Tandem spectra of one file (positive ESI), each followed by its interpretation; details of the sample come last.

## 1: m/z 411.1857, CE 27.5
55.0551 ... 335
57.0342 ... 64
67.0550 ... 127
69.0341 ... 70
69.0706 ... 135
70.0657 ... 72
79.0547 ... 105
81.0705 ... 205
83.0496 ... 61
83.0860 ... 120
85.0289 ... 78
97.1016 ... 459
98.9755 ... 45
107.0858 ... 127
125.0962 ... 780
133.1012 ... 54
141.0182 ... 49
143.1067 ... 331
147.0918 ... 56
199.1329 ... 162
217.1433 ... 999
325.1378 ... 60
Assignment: Likely formula C17H30O11 ([M+H]+, ion C17H31O11+). Likely class: Fatty Acyls. Confidence 0.97.
Assigned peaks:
  55.0551 C4H7+
  57.0342 C3H5O+
  67.0550 C5H7+
  69.0341 C4H5O+
  69.0706 C5H9+
  79.0547 C6H7+
  81.0705 C6H9+
  83.0496 C5H7O+
  83.0860 C6H11+
  85.0289 C4H5O2+
  97.1016 C7H13+
  107.0858 C8H11+
  125.0962 C8H13O+
  133.1012 C10H13+
  141.0182 C6H5O4+
  143.1067 C8H15O2+
  199.1329 C11H19O3+
  217.1433 C11H21O4+

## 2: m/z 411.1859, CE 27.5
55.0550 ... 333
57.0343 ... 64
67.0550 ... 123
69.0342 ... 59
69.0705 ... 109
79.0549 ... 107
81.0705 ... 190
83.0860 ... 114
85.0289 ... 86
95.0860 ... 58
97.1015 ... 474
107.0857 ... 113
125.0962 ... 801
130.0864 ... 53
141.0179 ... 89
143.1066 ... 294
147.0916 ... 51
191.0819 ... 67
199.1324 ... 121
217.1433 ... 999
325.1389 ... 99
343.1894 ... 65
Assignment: Likely formula C17H30O11 ([M+H]+, ion C17H31O11+). Likely class: Fatty Acyls. Confidence 0.97.
Assigned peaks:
  55.0550 C4H7+
  57.0343 C3H5O+
  67.0550 C5H7+
  69.0342 C4H5O+
  69.0705 C5H9+
  79.0549 C6H7+
  81.0705 C6H9+
  83.0860 C6H11+
  85.0289 C4H5O2+
  95.0860 C7H11+
  97.1015 C7H13+
  107.0857 C8H11+
  125.0962 C8H13O+
  141.0179 C6H5O4+
  143.1066 C8H15O2+
  199.1324 C11H19O3+
  217.1433 C11H21O4+

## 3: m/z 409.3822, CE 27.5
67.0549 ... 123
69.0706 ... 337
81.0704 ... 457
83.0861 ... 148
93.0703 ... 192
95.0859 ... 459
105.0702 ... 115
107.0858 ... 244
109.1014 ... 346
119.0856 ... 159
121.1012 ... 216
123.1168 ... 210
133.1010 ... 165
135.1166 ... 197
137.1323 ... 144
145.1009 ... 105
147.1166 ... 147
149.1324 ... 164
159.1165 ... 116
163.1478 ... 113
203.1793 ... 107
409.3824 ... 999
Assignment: Composition C30H49+; not identified further. Confidence 1.00.
Assigned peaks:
  67.0549 C5H7+
  69.0706 C5H9+
  81.0704 C6H9+
  83.0861 C6H11+
  93.0703 C7H9+
  95.0859 C7H11+
  105.0702 C8H9+
  107.0858 C8H11+
  109.1014 C8H13+
  119.0856 C9H11+
  121.1012 C9H13+
  123.1168 C9H15+
  133.1010 C10H13+
  135.1166 C10H15+
  137.1323 C10H17+
  145.1009 C11H13+
  147.1166 C11H15+
  149.1324 C11H17+
  159.1165 C12H15+
  163.1478 C12H19+
  203.1793 C15H23+
  409.3824 C30H49+ precursor

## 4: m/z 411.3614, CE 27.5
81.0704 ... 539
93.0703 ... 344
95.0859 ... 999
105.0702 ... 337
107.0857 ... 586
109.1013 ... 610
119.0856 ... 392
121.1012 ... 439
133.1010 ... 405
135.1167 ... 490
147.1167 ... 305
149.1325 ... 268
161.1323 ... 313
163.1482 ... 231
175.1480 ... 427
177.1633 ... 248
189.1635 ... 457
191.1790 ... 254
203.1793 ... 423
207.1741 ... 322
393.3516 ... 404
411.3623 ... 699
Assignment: Composition C29H47O+; not identified further. Confidence 1.00.
Assigned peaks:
  81.0704 C6H9+
  93.0703 C7H9+
  95.0859 C7H11+
  105.0702 C8H9+
  107.0857 C8H11+
  109.1013 C8H13+
  119.0856 C9H11+
  121.1012 C9H13+
  133.1010 C10H13+
  135.1167 C10H15+
  147.1167 C11H15+
  149.1325 C11H17+
  161.1323 C12H17+
  163.1482 C12H19+
  175.1480 C13H19+
  177.1633 C13H21+
  189.1635 C14H21+
  191.1790 C14H23+
  203.1793 C15H23+
  207.1741 C14H23O+
  393.3516 C29H45+ loss of H2O
  411.3623 C29H47O+ precursor

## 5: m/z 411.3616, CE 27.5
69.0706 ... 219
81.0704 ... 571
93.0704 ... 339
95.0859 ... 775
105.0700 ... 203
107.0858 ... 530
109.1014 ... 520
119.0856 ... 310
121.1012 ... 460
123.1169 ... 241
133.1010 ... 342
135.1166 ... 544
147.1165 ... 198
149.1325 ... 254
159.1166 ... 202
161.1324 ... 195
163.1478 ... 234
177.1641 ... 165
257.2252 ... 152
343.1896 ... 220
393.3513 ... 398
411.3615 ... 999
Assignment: Composition C29H47O+; not identified further. Likely class: Prenol lipids. Confidence 1.00.
Assigned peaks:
  69.0706 C5H9+
  81.0704 C6H9+
  93.0704 C7H9+
  95.0859 C7H11+
  105.0700 C8H9+
  107.0858 C8H11+
  109.1014 C8H13+
  119.0856 C9H11+
  121.1012 C9H13+
  123.1169 C9H15+
  133.1010 C10H13+
  135.1166 C10H15+
  147.1165 C11H15+
  149.1325 C11H17+
  159.1166 C12H15+
  161.1324 C12H17+
  163.1478 C12H19+
  177.1641 C13H21+
  393.3513 C29H45+ loss of H2O
  411.3615 C29H47O+ precursor

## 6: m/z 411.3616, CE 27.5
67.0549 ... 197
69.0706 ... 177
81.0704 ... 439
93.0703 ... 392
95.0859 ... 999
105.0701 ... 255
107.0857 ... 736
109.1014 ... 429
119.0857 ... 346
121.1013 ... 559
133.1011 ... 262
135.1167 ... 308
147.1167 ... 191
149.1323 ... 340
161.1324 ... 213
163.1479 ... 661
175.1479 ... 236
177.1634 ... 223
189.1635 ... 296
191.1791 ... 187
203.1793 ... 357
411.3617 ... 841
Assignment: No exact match. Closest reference: Katonic acid methyl ester, COC(=O)C1(C)CCC2(C)CCC3(C)C(=CCC4C5(C)CCC(O)C(C)(C)C5CCC43C)C2C1 ([M+H-H2O]+ 453.3727), shifted by -42.0106 (-C2H2O). Ion formula C29H47O+.
Assigned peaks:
  67.0549 C5H7+
  69.0706 C5H9+
  81.0704 C6H9+
  93.0703 C7H9+
  95.0859 C7H11+
  105.0701 C8H9+
  107.0857 C8H11+
  109.1014 C8H13+
  119.0857 C9H11+
  121.1013 C9H13+
  133.1011 C10H13+
  135.1167 C10H15+
  147.1167 C11H15+
  149.1323 C11H17+
  161.1324 C12H17+
  163.1479 C12H19+
  175.1479 C13H19+
  177.1634 C13H21+
  189.1635 C14H21+
  191.1791 C14H23+
  203.1793 C15H23+
  411.3617 C29H47O+ precursor

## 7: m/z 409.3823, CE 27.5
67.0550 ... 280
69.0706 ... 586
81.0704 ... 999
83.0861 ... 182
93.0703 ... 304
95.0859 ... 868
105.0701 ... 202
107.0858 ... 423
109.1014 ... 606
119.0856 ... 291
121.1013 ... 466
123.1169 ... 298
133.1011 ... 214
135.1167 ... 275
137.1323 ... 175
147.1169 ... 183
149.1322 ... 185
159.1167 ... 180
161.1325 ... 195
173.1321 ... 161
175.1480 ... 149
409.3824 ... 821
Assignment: Composition C30H49+; not identified further. Confidence 1.00.
Assigned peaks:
  67.0550 C5H7+
  69.0706 C5H9+
  81.0704 C6H9+
  83.0861 C6H11+
  93.0703 C7H9+
  95.0859 C7H11+
  105.0701 C8H9+
  107.0858 C8H11+
  109.1014 C8H13+
  119.0856 C9H11+
  121.1013 C9H13+
  123.1169 C9H15+
  133.1011 C10H13+
  135.1167 C10H15+
  137.1323 C10H17+
  147.1169 C11H15+
  149.1322 C11H17+
  159.1167 C12H15+
  161.1325 C12H17+
  173.1321 C13H17+
  175.1480 C13H19+
  409.3824 C30H49+ precursor

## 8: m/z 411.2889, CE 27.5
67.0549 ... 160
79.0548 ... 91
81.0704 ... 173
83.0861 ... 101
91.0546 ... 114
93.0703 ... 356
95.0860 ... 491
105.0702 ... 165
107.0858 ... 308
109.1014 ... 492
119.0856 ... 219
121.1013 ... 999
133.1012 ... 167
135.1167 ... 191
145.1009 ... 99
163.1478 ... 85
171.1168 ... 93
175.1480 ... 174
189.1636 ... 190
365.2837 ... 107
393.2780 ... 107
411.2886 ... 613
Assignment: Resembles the [M+H-H2O]+ spectrum of enoxolone (CC1(C(=O)O)CCC2(C)CCC3(C)C(=CC(=O)C4C5(C)CCC(O)C(C)(C)C5CCC43C)C2C1, m/z 453.3363); the precursor differs by -C3H6. Ion formula C27H39O3+. The scaffold is a hypothesis.
Assigned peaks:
  67.0549 C5H7+
  79.0548 C6H7+
  81.0704 C6H9+
  83.0861 C6H11+
  91.0546 C7H7+
  93.0703 C7H9+
  95.0860 C7H11+
  105.0702 C8H9+
  107.0858 C8H11+
  109.1014 C8H13+
  119.0856 C9H11+
  121.1013 C9H13+
  133.1012 C10H13+
  135.1167 C10H15+
  145.1009 C11H13+
  163.1478 C12H19+
  171.1168 C13H15+
  175.1480 C13H19+
  189.1636 C14H21+
  365.2837 C26H37O+ loss of CH2O2
  393.2780 C27H37O2+ loss of H2O
  411.2886 C27H39O3+ precursor

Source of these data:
Source given for the study: Ziziphus jujuba
Instrument: Q Exactive
Title: Reference metabolome of Ziziphus jujuba, several tissues, redundant spectra removed
